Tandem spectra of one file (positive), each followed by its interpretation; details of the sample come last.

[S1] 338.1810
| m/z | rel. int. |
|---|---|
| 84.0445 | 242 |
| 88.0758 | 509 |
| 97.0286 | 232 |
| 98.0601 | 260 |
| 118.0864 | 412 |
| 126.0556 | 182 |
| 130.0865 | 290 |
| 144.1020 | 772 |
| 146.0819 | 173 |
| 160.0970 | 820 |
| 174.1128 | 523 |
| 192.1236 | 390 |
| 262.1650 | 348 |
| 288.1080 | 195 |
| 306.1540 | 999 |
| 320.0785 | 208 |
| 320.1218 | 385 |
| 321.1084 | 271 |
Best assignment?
Ion C14H28NO8+, likely [M+H]+ of C14H27NO8; structure open. Likely class: Organooxygen compounds. Confidence 0.93. Elutes at 0.9 min.
Assigned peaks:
  84.0445: C4H6NO+
  88.0758: C4H10NO+
  97.0286: C5H5O2+
  98.0601: C5H8NO+
  118.0864: C5H12NO2+
  126.0556: C6H8NO2+
  130.0865: C6H12NO2+
  144.1020: C7H14NO2+
  146.0819: C6H12NO3+
  160.0970: C7H14NO3+
  174.1128: C8H16NO3+
  192.1236: C8H18NO4+
  262.1650: C12H24NO5+
  306.1540: C13H24NO7+

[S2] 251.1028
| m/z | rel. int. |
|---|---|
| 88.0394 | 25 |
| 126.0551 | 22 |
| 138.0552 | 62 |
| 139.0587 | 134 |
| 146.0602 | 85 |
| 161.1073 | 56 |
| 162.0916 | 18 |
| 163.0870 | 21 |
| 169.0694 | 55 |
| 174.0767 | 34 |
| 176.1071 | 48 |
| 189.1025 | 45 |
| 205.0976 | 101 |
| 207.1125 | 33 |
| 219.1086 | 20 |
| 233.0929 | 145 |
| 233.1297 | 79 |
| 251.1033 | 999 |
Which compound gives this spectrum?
Composition C12H15N2O4+; not identified further. Confidence 0.99. Elutes at 0.9 min.
Assigned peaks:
  88.0394: C3H6NO2+
  126.0551: C6H8NO2+
  138.0552: C7H8NO2+
  146.0602: C9H8NO+
  161.1073: C10H13N2+
  162.0916: C10H12NO+
  163.0870: C9H11N2O+
  174.0767: C7H12NO4+
  176.1071: C11H14NO+
  189.1025: C11H13N2O+
  205.0976: C11H13N2O2+
  207.1125: C11H15N2O2+
  233.0929: C12H13N2O3+
  251.1033: C12H15N2O4+ precursor

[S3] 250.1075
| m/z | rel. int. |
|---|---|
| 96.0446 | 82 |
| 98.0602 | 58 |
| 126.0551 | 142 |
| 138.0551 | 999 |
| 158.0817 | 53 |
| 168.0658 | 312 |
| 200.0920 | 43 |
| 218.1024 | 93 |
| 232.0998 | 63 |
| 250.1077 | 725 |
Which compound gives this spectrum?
Composition C13H16NO4+; not identified further. Confidence 0.93. Elutes at 0.9 min.
Assigned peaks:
  96.0446: C5H6NO+
  98.0602: C5H8NO+
  126.0551: C6H8NO2+
  138.0551: C7H8NO2+
  158.0817: C7H12NO3+
  168.0658: C8H10NO3+
  200.0920: C9H14NO4+
  250.1077: C13H16NO4+ precursor

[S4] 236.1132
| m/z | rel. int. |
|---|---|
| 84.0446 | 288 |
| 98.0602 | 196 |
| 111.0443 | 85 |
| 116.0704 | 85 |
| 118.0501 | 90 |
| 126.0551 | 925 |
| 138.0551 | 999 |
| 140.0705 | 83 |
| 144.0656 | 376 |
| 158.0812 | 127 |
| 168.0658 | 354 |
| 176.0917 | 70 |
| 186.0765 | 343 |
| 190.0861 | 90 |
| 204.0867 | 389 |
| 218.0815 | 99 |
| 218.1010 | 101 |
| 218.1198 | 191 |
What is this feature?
Composition C9H18NO6+; not identified further. Confidence 1.00. Elutes at 1.0 min.
Assigned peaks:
  84.0446: C4H6NO+
  98.0602: C5H8NO+
  111.0443: C6H7O2+
  116.0704: C5H10NO2+
  118.0501: C4H8NO3+
  126.0551: C6H8NO2+
  138.0551: C7H8NO2+
  140.0705: C7H10NO2+
  144.0656: C6H10NO3+
  158.0812: C7H12NO3+
  168.0658: C8H10NO3+
  176.0917: C7H14NO4+
  186.0765: C8H12NO4+
  204.0867: C8H14NO5+

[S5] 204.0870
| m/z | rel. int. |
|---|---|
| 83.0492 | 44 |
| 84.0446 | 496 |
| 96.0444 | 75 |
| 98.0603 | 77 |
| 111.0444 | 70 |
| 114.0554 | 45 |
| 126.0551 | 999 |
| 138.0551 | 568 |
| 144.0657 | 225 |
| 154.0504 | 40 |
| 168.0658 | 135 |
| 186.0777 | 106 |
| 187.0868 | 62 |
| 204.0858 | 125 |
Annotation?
Composition C8H14NO5+; not identified further. Possibly formed in the source. Confidence 1.00. Elutes at 1.0 min.
Assigned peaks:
  83.0492: C5H7O+
  84.0446: C4H6NO+
  96.0444: C5H6NO+
  98.0603: C5H8NO+
  111.0444: C6H7O2+
  114.0554: C5H8NO2+
  126.0551: C6H8NO2+
  138.0551: C7H8NO2+
  144.0657: C6H10NO3+
  154.0504: C7H8NO3+
  168.0658: C8H10NO3+
  204.0858: C8H14NO5+ precursor

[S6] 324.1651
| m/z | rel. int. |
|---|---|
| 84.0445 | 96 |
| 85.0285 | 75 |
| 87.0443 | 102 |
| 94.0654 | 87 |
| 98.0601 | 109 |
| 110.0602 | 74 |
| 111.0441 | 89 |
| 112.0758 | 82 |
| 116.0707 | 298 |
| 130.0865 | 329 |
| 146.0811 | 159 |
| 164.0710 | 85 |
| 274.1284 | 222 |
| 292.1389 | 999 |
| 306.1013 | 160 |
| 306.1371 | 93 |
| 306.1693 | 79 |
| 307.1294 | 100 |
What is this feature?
Ion C13H26NO8+, likely [M+H]+ of C13H25NO8; structure open. Likely class: Organooxygen compounds. Confidence 0.96. Elutes at 1.0 min.
Assigned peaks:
  84.0445: C4H6NO+
  85.0285: C4H5O2+
  87.0443: C4H7O2+
  94.0654: C6H8N+
  98.0601: C5H8NO+
  110.0602: C6H8NO+
  111.0441: C6H7O2+
  112.0758: C6H10NO+
  116.0707: C5H10NO2+
  130.0865: C6H12NO2+
  146.0811: C6H12NO3+
  164.0710: C9H10NO2+
  274.1284: C12H20NO6+
  292.1389: C12H22NO7+

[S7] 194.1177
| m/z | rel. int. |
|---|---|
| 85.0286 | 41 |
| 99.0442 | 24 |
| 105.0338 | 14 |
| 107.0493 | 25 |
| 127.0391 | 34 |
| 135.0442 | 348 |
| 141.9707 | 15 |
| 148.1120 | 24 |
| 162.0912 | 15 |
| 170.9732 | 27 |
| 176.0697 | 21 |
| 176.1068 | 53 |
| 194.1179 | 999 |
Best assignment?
Composition C11H16NO2+; not identified further. Confidence 1.00. Elutes at 1.0 min.
Assigned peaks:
  85.0286: C4H5O2+
  99.0442: C5H7O2+
  105.0338: C7H5O+
  107.0493: C7H7O+
  135.0442: C8H7O2+
  148.1120: C10H14N+
  162.0912: C10H12NO+
  176.1068: C11H14NO+
  194.1179: C11H16NO2+ precursor

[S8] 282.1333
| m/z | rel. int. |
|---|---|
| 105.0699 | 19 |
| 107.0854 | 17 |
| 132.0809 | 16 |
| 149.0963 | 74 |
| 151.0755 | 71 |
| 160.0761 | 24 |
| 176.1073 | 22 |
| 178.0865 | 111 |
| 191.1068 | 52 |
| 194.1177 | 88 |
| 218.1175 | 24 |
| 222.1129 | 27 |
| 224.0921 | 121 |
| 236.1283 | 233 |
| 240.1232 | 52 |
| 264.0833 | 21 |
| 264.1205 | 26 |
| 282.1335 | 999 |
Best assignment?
Ion C14H20NO5+, likely [M+H]+ of C14H19NO5; structure open. Confidence 0.96. Elutes at 1.0 min.
Ranked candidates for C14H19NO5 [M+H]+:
  CC(=O)C=CC=C(C)C1CNC(C(=O)O)C1CC(=O)O (in silico) (0.22)
  something else (0.78)
Assigned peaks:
  105.0699: C8H9+
  107.0854: C8H11+
  132.0809: C9H10N+
  149.0963: C10H13O+
  151.0755: C9H11O2+
  160.0761: C10H10NO+
  176.1073: C11H14NO+
  178.0865: C10H12NO2+
  191.1068: C12H15O2+
  194.1177: C11H16NO2+
  218.1175: C13H16NO2+
  222.1129: C12H16NO3+
  224.0921: C11H14NO4+
  236.1283: C13H18NO3+
  240.1232: C12H18NO4+
  282.1335: C14H20NO5+ precursor

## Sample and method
Source given for the study: environmental samples
MS platform: Q-Exactive
Study design: Non-targeted LC-MS/MS of dissolved organic matter extracts from seawater at a pier. Runs appear to cover different sample volumes or extraction amounts (100, 500, 1000, 1L1g) with five replicates each plus blanks.
Preparation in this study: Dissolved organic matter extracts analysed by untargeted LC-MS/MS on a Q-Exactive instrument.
Method: Q-Exactive LC-MS/MS
Material: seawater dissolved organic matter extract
Study: DOM Scripps Pier - 02162016
MassIVE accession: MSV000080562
